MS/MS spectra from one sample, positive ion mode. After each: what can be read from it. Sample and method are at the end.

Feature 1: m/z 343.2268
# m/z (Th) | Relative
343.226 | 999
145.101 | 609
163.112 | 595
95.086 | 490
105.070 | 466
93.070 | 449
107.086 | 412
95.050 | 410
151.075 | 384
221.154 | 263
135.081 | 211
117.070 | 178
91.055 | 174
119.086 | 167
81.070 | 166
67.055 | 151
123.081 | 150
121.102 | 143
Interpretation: Ion formula C22H31O3+; adduct and structure open. Confidence 1.00. Energy setting: 27.5.
Peaks: 67.055 C5H7+; 81.070 C6H9+; 91.055 C7H7+; 93.070 C7H9+; 95.050 C6H7O+; 95.086 C7H11+; 105.070 C8H9+; 107.086 C8H11+; 117.070 C9H9+; 119.086 C9H11+; 121.102 C9H13+; 123.081 C8H11O+; 135.081 C9H11O+; 145.101 C11H13+; 151.075 C9H11O2+; 163.112 C11H15O+; 221.154 C14H21O2+; 343.226 precursor

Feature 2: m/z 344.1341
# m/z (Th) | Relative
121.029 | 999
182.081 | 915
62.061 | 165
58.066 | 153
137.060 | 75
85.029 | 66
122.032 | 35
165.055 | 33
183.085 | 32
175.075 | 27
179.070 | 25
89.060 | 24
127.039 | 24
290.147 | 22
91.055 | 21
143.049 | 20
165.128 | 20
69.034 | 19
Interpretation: C15H22NO8+; most likely C15H21NO8 as [M+H]+. No structure assigned. Confidence 0.93. Energy setting: 27.5.
Peaks: 58.066 C3H8N+; 62.061 C2H8NO+; 85.029 C4H5O2+; 121.029 C7H5O2+; 137.060 C8H9O2+; 182.081 C9H12NO3+
Candidates for C15H21NO8 [M+H]+, with the chance of each: O=C(NCCO)c1ccccc1OC1OC(CO)C(O)C(O)C1O (in silico): 0.11; other: 0.89

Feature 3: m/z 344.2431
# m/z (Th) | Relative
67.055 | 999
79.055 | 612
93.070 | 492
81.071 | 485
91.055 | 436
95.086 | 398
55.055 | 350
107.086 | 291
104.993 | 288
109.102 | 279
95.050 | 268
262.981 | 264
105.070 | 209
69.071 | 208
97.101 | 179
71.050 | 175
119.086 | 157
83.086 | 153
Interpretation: C18H34NO5+; most likely C18H30O5 as [M+NH4]+. No structure assigned. Confidence 0.94. Energy setting: 27.5.
Peaks: 55.055 C4H7+; 67.055 C5H7+; 69.071 C5H9+; 71.050 C4H7O+; 79.055 C6H7+; 81.071 C6H9+; 83.086 C6H11+; 91.055 C7H7+; 93.070 C7H9+; 95.050 C6H7O+; 95.086 C7H11+; 97.101 C7H13+; 105.070 C8H9+; 107.086 C8H11+; 109.102 C8H13+; 119.086 C9H11+

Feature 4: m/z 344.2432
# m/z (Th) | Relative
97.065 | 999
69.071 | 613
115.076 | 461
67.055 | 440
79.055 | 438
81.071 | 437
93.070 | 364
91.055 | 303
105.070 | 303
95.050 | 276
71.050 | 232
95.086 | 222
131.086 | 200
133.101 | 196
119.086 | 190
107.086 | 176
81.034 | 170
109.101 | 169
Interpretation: C18H34NO5+; most likely C18H30O5 as [M+NH4]+. No structure assigned. Confidence 0.98. Energy setting: 27.5.
Peaks: 67.055 C5H7+; 69.071 C5H9+; 71.050 C4H7O+; 79.055 C6H7+; 81.034 C5H5O+; 81.071 C6H9+; 91.055 C7H7+; 93.070 C7H9+; 95.050 C6H7O+; 95.086 C7H11+; 97.065 C6H9O+; 105.070 C8H9+; 107.086 C8H11+; 109.101 C8H13+; 115.076 C6H11O2+; 119.086 C9H11+; 131.086 C10H11+; 133.101 C10H13+

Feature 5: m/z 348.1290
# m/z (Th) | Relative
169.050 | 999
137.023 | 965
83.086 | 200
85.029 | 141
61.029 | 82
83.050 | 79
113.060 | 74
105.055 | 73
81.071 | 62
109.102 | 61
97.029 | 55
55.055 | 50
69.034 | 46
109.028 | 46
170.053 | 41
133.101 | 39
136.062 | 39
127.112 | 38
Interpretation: C14H22NO9+; most likely C14H18O9 as [M+NH4]+. No structure assigned. Confidence 0.94. Energy setting: 27.5.
Peaks: 55.055 C4H7+; 61.029 C2H5O2+; 69.034 C4H5O+; 81.071 C6H9+; 83.050 C5H7O+; 83.086 C6H11+; 85.029 C4H5O2+; 97.029 C5H5O2+; 105.055 C4H9O3+; 109.028 C6H5O2+; 109.102 C8H13+; 113.060 C6H9O2+; 137.023 C7H5O3+; 169.050 C8H9O4+
Candidates for C14H18O9 [M+NH4]+, with the chance of each: COC(=O)c1cccc(OC2OC(CO)C(O)C(O)C2O)c1O: 0.05; COC(=O)c1cccc(O)c1OC1OC(CO)C(O)C(O)C1O (in silico): 0.05; Methyl 6-glucosyloxysalicylate, COC(=O)c1c(O)cccc1OC1OC(CO)C(O)C(O)C1O: 0.04; other: 0.86

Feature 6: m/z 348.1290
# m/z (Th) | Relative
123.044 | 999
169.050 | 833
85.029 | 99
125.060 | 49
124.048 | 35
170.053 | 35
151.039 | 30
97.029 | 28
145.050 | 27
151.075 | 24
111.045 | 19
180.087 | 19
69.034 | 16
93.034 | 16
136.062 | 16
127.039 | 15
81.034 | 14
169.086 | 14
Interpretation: Ion formula C14H22NO9+; adduct and structure open. Likely class: Organooxygen compounds. Confidence 1.00. Energy setting: 27.5.
Peaks: 85.029 C4H5O2+; 123.044 C7H7O2+; 125.060 C7H9O2+; 169.050 C8H9O4+

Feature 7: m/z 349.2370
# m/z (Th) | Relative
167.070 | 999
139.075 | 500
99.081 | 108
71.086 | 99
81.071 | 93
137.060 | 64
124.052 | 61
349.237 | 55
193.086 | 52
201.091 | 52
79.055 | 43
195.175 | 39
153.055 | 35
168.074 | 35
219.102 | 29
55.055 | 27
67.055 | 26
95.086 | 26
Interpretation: Ion formula C21H33O4+; adduct and structure open. Confidence 1.00. Energy setting: 27.5.
Peaks: 71.086 C5H11+; 79.055 C6H7+; 81.071 C6H9+; 99.081 C6H11O+; 137.060 C8H9O2+; 139.075 C8H11O2+; 167.070 C9H11O3+; 193.086 C11H13O3+; 349.237 precursor

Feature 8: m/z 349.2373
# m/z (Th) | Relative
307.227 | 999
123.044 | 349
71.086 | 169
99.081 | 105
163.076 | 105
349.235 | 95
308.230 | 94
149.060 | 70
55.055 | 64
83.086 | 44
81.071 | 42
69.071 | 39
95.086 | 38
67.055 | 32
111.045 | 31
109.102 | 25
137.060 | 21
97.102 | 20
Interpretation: C21H33O4+; most likely C21H32O4 as [M+H]+. No structure assigned. Confidence 0.98. Energy setting: 27.5.
Peaks: 55.055 C4H7+; 71.086 C5H11+; 81.071 C6H9+; 83.086 C6H11+; 99.081 C6H11O+; 123.044 C7H7O2+; 149.060 C9H9O2+; 163.076 C10H11O2+; 307.227 C19H31O3+ (C2H2O lost); 349.235 precursor
Candidates for C21H32O4 [M+H]+, with the chance of each: CCCCCC(=O)CCCCCCCc1cc(O)cc(OC(C)=O)c1 (in silico): 0.18; other: 0.82

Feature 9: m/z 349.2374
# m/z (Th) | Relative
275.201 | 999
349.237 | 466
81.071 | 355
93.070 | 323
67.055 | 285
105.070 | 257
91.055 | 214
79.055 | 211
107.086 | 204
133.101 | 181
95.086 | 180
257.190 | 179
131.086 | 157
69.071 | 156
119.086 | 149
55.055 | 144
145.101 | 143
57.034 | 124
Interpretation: Ion formula C21H33O4+; adduct and structure open. Confidence 1.00. Energy setting: 27.5.
Peaks: 55.055 C4H7+; 57.034 C3H5O+; 67.055 C5H7+; 69.071 C5H9+; 79.055 C6H7+; 81.071 C6H9+; 91.055 C7H7+; 93.070 C7H9+; 95.086 C7H11+; 105.070 C8H9+; 107.086 C8H11+; 119.086 C9H11+; 131.086 C10H11+; 133.101 C10H13+; 145.101 C11H13+; 257.190 C18H25O+ (C3H8O3 lost); 275.201 C18H27O2+ (C3H6O2 lost); 349.237 precursor
Candidates for C21H34O5 [M+H-H2O]+, with the chance of each: CCC=CCC1C(=O)C=CC1CCCCCCCC(=O)OCC(O)CO: 0.38; other: 0.62

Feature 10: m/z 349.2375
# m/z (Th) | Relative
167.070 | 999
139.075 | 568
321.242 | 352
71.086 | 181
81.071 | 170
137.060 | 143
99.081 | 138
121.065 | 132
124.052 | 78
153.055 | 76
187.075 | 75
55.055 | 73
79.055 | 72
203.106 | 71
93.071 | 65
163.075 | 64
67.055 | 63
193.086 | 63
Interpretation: Ion formula C21H33O4+; adduct and structure open. Confidence 1.00. Energy setting: 27.5.
Peaks: 55.055 C4H7+; 67.055 C5H7+; 71.086 C5H11+; 79.055 C6H7+; 81.071 C6H9+; 93.071 C7H9+; 99.081 C6H11O+; 121.065 C8H9O+; 137.060 C8H9O2+; 139.075 C8H11O2+; 153.055 C8H9O3+; 163.075 C10H11O2+; 167.070 C9H11O3+; 187.075 C12H11O2+; 193.086 C11H13O3+; 203.106 C13H15O2+; 321.242 C20H33O3+ (CO lost)

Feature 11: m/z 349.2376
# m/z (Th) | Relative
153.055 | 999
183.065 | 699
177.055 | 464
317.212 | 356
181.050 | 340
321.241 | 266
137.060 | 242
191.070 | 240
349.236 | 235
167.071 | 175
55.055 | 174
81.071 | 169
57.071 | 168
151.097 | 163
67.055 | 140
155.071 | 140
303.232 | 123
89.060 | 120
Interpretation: C21H33O4+; most likely C21H32O4 as [M+H]+. No structure assigned. Confidence 0.84. Energy setting: 27.5.
Peaks: 55.055 C4H7+; 57.071 C4H9+; 67.055 C5H7+; 81.071 C6H9+; 137.060 C8H9O2+; 151.097 C6H15O4+; 153.055 C8H9O3+; 155.071 C8H11O3+; 167.071 C9H11O3+; 177.055 C10H9O3+; 181.050 C9H9O4+; 183.065 C9H11O4+; 191.070 C11H11O3+; 303.232 C20H31O2+ (CH2O2 lost); 317.212 C20H29O3+ (CH4O lost); 349.236 precursor
Candidates for C21H32O4 [M+H]+, with the chance of each: CCCCC=CCCCCCCCC1=C(OC)C(=O)C=C(OC)C1=O: 0.38; other: 0.62

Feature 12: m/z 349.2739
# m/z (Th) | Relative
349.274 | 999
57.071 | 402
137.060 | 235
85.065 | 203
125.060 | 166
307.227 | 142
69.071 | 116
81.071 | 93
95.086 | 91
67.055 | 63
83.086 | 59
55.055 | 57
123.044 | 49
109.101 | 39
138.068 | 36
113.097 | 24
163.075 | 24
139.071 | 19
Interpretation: C22H37O3+; most likely C22H36O3 as [M+H]+. No structure assigned. Confidence 0.91. Energy setting: 27.5.
Peaks: 55.055 C4H7+; 57.071 C4H9+; 67.055 C5H7+; 69.071 C5H9+; 81.071 C6H9+; 83.086 C6H11+; 85.065 C5H9O+; 95.086 C7H11+; 109.101 C8H13+; 113.097 C7H13O+; 123.044 C7H7O2+; 125.060 C7H9O2+; 137.060 C8H9O2+; 163.075 C10H11O2+; 307.227 C19H31O3+ (C3H6 lost); 349.274 precursor

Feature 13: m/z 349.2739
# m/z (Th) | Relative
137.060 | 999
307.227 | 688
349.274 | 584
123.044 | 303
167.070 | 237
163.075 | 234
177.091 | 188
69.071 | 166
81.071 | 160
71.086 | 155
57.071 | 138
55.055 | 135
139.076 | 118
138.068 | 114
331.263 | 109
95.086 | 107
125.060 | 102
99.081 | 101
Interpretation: Ion formula C22H37O3+; adduct and structure open. Confidence 1.00. Energy setting: 27.5.
Peaks: 55.055 C4H7+; 57.071 C4H9+; 69.071 C5H9+; 71.086 C5H11+; 81.071 C6H9+; 95.086 C7H11+; 99.081 C6H11O+; 123.044 C7H7O2+; 125.060 C7H9O2+; 137.060 C8H9O2+; 138.068 C8H10O2+•; 139.076 C8H11O2+; 163.075 C10H11O2+; 167.070 C9H11O3+; 177.091 C11H13O2+; 307.227 C19H31O3+ (C3H6 lost); 331.263 C22H35O2+ (H2O lost); 349.274 precursor

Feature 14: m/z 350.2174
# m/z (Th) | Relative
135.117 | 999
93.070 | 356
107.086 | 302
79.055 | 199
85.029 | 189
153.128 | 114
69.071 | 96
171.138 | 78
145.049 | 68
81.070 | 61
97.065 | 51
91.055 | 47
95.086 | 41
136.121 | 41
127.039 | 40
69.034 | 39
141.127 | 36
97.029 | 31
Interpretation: C16H32NO7+; most likely C16H28O7 as [M+NH4]+. No structure assigned. Likely class: Prenol lipids. Confidence 0.96. Energy setting: 27.5.
Peaks: 69.071 C5H9+; 79.055 C6H7+; 81.070 C6H9+; 85.029 C4H5O2+; 91.055 C7H7+; 93.070 C7H9+; 95.086 C7H11+; 97.065 C6H9O+; 107.086 C8H11+; 127.039 C6H7O3+; 135.117 C10H15+; 145.049 C6H9O4+; 153.128 C10H17O+; 171.138 C10H19O2+
Candidates for C16H28O7 [M+NH4]+, with the chance of each: CC(C)C1(OC2OC(CO)C(O)C(O)C2O)CC=C(CO)CC1: 0.05; CC(C)=CCC(O)C(C)=CCOC1OC(CO)C(O)C(O)C1O: 0.05; other: 0.90

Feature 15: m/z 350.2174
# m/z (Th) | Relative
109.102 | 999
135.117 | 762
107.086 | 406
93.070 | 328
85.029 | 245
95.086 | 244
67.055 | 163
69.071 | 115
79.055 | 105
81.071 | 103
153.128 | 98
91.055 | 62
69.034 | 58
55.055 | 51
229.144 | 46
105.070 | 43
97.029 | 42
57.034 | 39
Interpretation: C16H32NO7+; most likely C16H28O7 as [M+NH4]+. No structure assigned. Likely class: Prenol lipids. Confidence 0.96. Energy setting: 27.5.
Peaks: 55.055 C4H7+; 67.055 C5H7+; 69.034 C4H5O+; 69.071 C5H9+; 79.055 C6H7+; 81.071 C6H9+; 85.029 C4H5O2+; 91.055 C7H7+; 93.070 C7H9+; 95.086 C7H11+; 97.029 C5H5O2+; 105.070 C8H9+; 107.086 C8H11+; 109.102 C8H13+; 135.117 C10H15+; 153.128 C10H17O+; 229.144 C12H21O4+

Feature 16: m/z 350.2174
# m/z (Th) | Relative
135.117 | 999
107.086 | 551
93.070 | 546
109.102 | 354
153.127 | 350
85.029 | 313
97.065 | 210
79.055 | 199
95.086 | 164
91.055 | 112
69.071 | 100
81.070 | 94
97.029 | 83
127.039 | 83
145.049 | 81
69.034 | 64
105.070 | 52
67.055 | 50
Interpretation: C16H32NO7+; most likely C16H28O7 as [M+NH4]+. No structure assigned. Likely class: Prenol lipids. Confidence 0.97. Energy setting: 27.5.
Peaks: 67.055 C5H7+; 69.034 C4H5O+; 69.071 C5H9+; 79.055 C6H7+; 81.070 C6H9+; 85.029 C4H5O2+; 91.055 C7H7+; 93.070 C7H9+; 95.086 C7H11+; 97.029 C5H5O2+; 97.065 C6H9O+; 105.070 C8H9+; 107.086 C8H11+; 109.102 C8H13+; 127.039 C6H7O3+; 135.117 C10H15+; 145.049 C6H9O4+; 153.127 C10H17O+
Candidates for C16H28O7 [M+NH4]+, with the chance of each: CC(C)C1(OC2OC(CO)C(O)C(O)C2O)CC=C(CO)CC1: 0.05; CC(C)=CCC(O)C(C)=CCOC1OC(CO)C(O)C(O)C1O: 0.05; other: 0.90

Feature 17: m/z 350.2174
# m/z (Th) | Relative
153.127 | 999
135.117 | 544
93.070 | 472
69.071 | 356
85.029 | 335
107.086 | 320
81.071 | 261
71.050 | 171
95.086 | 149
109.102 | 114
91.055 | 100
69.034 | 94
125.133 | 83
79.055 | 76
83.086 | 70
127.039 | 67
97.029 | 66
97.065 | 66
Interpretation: C16H32NO7+; most likely C16H28O7 as [M+NH4]+. No structure assigned. Confidence 0.97. Energy setting: 27.5.
Peaks: 69.034 C4H5O+; 69.071 C5H9+; 71.050 C4H7O+; 79.055 C6H7+; 81.071 C6H9+; 83.086 C6H11+; 85.029 C4H5O2+; 91.055 C7H7+; 93.070 C7H9+; 95.086 C7H11+; 97.029 C5H5O2+; 97.065 C6H9O+; 107.086 C8H11+; 109.102 C8H13+; 125.133 C9H17+; 127.039 C6H7O3+; 135.117 C10H15+; 153.127 C10H17O+

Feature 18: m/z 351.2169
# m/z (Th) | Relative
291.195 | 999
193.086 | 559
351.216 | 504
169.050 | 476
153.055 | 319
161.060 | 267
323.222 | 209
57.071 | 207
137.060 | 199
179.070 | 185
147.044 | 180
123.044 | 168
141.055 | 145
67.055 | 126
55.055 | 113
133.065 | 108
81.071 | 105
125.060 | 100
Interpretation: Ion formula C20H31O5+; adduct and structure open. Confidence 0.99. Energy setting: 27.5.
Peaks: 55.055 C4H7+; 57.071 C4H9+; 67.055 C5H7+; 81.071 C6H9+; 123.044 C7H7O2+; 125.060 C7H9O2+; 133.065 C9H9O+; 137.060 C8H9O2+; 141.055 C7H9O3+; 147.044 C9H7O2+; 153.055 C8H9O3+; 161.060 C10H9O2+; 169.050 C8H9O4+; 179.070 C10H11O3+; 193.086 C11H13O3+; 291.195 C18H27O3+ (C2H4O2 lost); 323.222 C19H31O4+ (CO lost); 351.216 precursor

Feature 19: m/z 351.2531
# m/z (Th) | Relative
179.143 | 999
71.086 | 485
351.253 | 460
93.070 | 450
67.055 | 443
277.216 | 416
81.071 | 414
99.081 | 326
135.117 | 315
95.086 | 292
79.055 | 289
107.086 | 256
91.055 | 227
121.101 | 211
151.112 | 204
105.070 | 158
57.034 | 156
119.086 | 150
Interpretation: Ion formula C21H35O4+; adduct and structure open. Confidence 1.00. Energy setting: 27.5.
Peaks: 57.034 C3H5O+; 67.055 C5H7+; 71.086 C5H11+; 79.055 C6H7+; 81.071 C6H9+; 91.055 C7H7+; 93.070 C7H9+; 95.086 C7H11+; 99.081 C6H11O+; 105.070 C8H9+; 107.086 C8H11+; 119.086 C9H11+; 121.101 C9H13+; 135.117 C10H15+; 151.112 C10H15O+; 179.143 C12H19O+; 277.216 C18H29O2+ (C3H6O2 lost); 351.253 precursor

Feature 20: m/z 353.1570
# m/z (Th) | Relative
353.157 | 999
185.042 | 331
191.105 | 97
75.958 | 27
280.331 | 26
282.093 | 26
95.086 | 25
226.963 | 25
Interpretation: Ion formula C16H26NaO7+; adduct and structure open. Confidence 0.92. Energy setting: 27.5.
Peaks: 95.086 C7H11+; 185.042 C6H10NaO5+; 191.105 C10H16NaO2+; 353.157 precursor

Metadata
Organism listed for the study: Ardisia japonica
Acquired on: Q Exactive
Dataset: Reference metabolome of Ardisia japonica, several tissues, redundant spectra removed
